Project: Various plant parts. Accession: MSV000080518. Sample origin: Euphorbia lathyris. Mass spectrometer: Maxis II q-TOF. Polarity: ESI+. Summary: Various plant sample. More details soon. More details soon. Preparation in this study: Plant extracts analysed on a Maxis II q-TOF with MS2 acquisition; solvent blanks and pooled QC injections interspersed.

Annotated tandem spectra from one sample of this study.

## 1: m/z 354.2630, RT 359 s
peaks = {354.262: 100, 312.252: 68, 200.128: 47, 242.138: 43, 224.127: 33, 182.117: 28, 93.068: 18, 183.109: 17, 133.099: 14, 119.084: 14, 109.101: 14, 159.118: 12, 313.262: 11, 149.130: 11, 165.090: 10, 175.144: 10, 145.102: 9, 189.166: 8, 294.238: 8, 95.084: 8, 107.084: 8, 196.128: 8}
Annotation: Composition C20H36NO4+; not identified further.
Peak assignments: m/z 93.068 C7H9+; m/z 95.084 C7H11+; m/z 109.101 C8H13+; m/z 119.084 C9H11+; m/z 165.090 C10H13O2+ (loss of C10H23NO2); m/z 182.117 C10H16NO2+ (loss of C10H20O2); m/z 200.128 C10H18NO3+ (loss of C10H18O); m/z 224.127 C12H18NO3+ (loss of C8H18O); m/z 242.138 C12H20NO4+ (loss of C8H16); m/z 312.252 C18H34NO3+ (loss of C2H2O); m/z 354.262 precursor

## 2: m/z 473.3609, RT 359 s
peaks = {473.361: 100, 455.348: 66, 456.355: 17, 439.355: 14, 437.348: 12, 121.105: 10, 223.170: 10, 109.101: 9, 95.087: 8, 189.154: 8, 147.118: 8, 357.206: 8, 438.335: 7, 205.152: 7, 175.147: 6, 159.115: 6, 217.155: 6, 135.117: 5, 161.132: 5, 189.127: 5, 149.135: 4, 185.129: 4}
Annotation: Composition C30H49O4+; not identified further.
Peak assignments: m/z 109.101 C8H13+; m/z 135.117 C10H15+; m/z 159.115 C12H15+; m/z 175.147 C13H19+; m/z 189.127 C13H17O+; m/z 455.348 C30H47O3+ (loss of H2O); m/z 456.355 C30H48O3+•; m/z 473.361 precursor

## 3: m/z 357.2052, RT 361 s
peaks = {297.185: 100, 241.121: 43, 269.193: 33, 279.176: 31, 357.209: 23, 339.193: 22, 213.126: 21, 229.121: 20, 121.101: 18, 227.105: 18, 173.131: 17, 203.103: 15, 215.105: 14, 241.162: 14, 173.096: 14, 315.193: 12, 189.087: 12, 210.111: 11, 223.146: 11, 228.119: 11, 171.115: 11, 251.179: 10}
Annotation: Composition C22H29O4+; not identified further.
Peak assignments: m/z 171.115 C13H15+ (loss of C9H14O4); m/z 173.096 C12H13O+ (loss of C10H16O3); m/z 173.131 C13H17+ (loss of C9H12O4); m/z 213.126 C15H17O+ (loss of C7H12O3); m/z 215.105 C14H15O2+ (loss of C8H14O2); m/z 223.146 C17H19+ (loss of C5H10O4); m/z 227.105 C15H15O2+ (loss of C7H14O2); m/z 229.121 C15H17O2+ (loss of C7H12O2); m/z 241.121 C16H17O2+ (loss of C6H12O2); m/z 251.179 C19H23+ (loss of C3H6O4); m/z 297.185 C20H25O2+ (loss of C2H4O2); m/z 315.193 C20H27O3+ (loss of C2H2O); m/z 339.193 C22H27O3+ (loss of H2O)

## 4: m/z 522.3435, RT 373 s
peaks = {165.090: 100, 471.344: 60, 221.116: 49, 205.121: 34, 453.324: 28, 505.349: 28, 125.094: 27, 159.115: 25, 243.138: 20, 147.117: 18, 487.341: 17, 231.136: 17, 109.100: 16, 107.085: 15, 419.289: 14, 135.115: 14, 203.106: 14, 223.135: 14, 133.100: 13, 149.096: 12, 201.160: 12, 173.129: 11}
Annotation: Likely formula C29H44O7 ([M+NH4]+, ion C29H48NO7+).
Peak assignments: m/z 107.085 C8H11+; m/z 109.100 C8H13+; m/z 125.094 C8H13O+; m/z 135.115 C10H15+; m/z 147.117 C11H15+; m/z 149.096 C10H13O+; m/z 159.115 C12H15+; m/z 165.090 C10H13O2+; m/z 203.106 C13H15O2+; m/z 205.121 C13H17O2+; m/z 221.116 C13H17O3+; m/z 223.135 C16H17N+•; m/z 231.136 C15H19O2+; m/z 243.138 C16H19O2+

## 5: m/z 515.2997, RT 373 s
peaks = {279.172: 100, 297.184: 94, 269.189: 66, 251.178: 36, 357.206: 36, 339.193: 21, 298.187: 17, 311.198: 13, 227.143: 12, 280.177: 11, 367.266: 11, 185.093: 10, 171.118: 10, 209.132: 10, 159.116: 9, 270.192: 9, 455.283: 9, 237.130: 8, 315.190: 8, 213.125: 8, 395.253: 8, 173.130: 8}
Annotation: Composition C30H43O7+; not identified further. Class: Prenol lipids.
Peak assignments: m/z 159.116 C12H15+; m/z 209.132 C16H17+; m/z 213.125 C15H17O+; m/z 227.143 C16H19O+; m/z 251.178 C19H23+; m/z 269.189 C19H25O+; m/z 279.172 C20H23O+; m/z 297.184 C20H25O2+; m/z 311.198 C21H27O2+; m/z 339.193 C22H27O3+ (loss of C8H16O4); m/z 357.206 C22H29O4+ (loss of C8H14O3)

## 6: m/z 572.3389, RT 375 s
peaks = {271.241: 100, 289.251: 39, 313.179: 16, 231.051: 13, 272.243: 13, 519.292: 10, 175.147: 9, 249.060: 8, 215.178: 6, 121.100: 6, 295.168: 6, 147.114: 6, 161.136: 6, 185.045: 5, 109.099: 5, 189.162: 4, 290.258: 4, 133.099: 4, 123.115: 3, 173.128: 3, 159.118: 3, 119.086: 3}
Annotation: Likely formula C29H46O10 ([M+NH4]+, ion C29H50NO10+). Class: Prenol lipids.
Peak assignments: m/z 175.147 C13H19+; m/z 189.162 C14H21+; m/z 215.178 C16H23+; m/z 231.051 C12H9NO4+•; m/z 249.060 C9H13O8+; m/z 271.241 C20H31+; m/z 289.251 C20H33O+; m/z 295.168 C20H23O2+; m/z 313.179 C20H25O3+; m/z 519.292 C29H43O8+ (loss of 2 H2O + NH3)

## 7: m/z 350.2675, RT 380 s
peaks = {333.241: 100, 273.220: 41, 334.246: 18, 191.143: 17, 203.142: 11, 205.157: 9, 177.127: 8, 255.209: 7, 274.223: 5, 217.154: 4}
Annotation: Composition C21H36NO3+; not identified further.
Peak assignments: m/z 177.127 C12H17O+ (loss of C9H19NO2); m/z 191.143 C13H19O+ (loss of C8H17NO2); m/z 203.142 C14H19O+ (loss of C7H17NO2); m/z 205.157 C14H21O+ (loss of C7H15NO2); m/z 255.209 C19H27+ (loss of C2H9NO3); m/z 273.220 C19H29O+ (loss of C2H7NO2); m/z 333.241 C21H33O3+ (loss of NH3)

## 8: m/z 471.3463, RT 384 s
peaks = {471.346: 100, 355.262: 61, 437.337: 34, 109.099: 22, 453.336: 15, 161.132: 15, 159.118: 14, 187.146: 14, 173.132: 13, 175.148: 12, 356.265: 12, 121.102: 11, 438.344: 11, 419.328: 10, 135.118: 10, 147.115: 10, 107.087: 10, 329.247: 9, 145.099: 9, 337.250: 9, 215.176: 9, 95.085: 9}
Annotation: Composition C30H47O4+; not identified further.
Peak assignments: m/z 95.085 C7H11+; m/z 109.099 C8H13+; m/z 147.115 C11H15+; m/z 173.132 C13H17+; m/z 175.148 C13H19+; m/z 187.146 C14H19+; m/z 329.247 C22H33O2+ (loss of C8H14O2); m/z 337.250 C24H33O+ (loss of C6H14O3); m/z 355.262 C24H35O2+ (loss of C6H12O2); m/z 453.336 C30H45O3+ (loss of H2O); m/z 471.346 precursor

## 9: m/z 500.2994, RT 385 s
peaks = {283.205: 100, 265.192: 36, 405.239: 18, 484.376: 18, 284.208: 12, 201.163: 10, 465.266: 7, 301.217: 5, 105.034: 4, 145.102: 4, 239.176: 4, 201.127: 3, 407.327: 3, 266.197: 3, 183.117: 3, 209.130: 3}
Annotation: Likely formula C29H38O6 ([M+NH4]+, ion C29H42NO6+).
Peak assignments: m/z 201.163 C15H21+; m/z 265.192 C20H25+; m/z 283.205 C20H27O+; m/z 405.239 C27H33O3+ (loss of C2H9NO3)

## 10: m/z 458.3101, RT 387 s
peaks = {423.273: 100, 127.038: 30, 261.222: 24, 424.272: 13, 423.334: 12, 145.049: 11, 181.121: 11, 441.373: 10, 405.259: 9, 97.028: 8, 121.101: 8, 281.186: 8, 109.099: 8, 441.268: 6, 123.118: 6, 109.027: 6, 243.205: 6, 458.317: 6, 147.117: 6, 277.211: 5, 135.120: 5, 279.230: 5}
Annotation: Likely formula C24H40O7 ([M+NH4]+, ion C24H44NO7+).
Peak assignments: m/z 97.028 C5H5O2+; m/z 109.027 C6H5O2+; m/z 127.038 C6H7O3+; m/z 145.049 C6H9O4+; m/z 147.117 C11H15+; m/z 181.121 C11H17O2+; m/z 279.230 C18H31O2+ (loss of C6H13NO5); m/z 405.259 C24H37O5+ (loss of 2 H2O + NH3); m/z 423.273 C24H39O6+ (loss of H2O + NH3)

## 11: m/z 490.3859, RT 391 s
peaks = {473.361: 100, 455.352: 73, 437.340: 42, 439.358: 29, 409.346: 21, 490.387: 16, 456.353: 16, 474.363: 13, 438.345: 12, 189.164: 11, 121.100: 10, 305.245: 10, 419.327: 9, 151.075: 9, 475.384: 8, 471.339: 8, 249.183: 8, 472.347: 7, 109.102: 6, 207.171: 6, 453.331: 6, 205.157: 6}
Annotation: Likely formula C30H48O4 ([M+NH4]+, ion C30H52NO4+).
Peak assignments: m/z 151.075 C9H11O2+; m/z 189.164 C14H21+; m/z 205.157 C14H21O+; m/z 249.183 C16H25O2+; m/z 305.245 C20H33O2+ (loss of C10H19NO2); m/z 409.346 C29H45O+ (loss of CH7NO3); m/z 419.327 C30H43O+ (loss of H9NO3); m/z 437.340 C30H45O2+ (loss of 2 H2O + NH3); m/z 455.352 C30H47O3+ (loss of H2O + NH3); m/z 473.361 C30H49O4+ (loss of NH3); m/z 490.387 precursor

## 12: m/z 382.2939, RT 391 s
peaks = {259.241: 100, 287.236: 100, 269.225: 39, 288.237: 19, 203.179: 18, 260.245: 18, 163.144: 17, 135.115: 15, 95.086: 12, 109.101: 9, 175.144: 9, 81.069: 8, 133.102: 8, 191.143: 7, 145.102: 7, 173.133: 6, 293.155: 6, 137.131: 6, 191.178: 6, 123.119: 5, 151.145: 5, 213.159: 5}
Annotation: Likely formula C22H36O4 ([M+NH4]+, ion C22H40NO4+).
Peak assignments: m/z 81.069 C6H9+; m/z 109.101 C8H13+; m/z 137.131 C10H17+; m/z 173.133 C13H17+; m/z 191.178 C14H23+ (loss of C8H17NO4); m/z 203.179 C15H23+ (loss of C7H17NO4); m/z 259.241 C19H31+ (loss of C3H9NO4); m/z 269.225 C20H29+ (loss of C2H11NO4); m/z 287.236 C20H31O+ (loss of C2H9NO3)
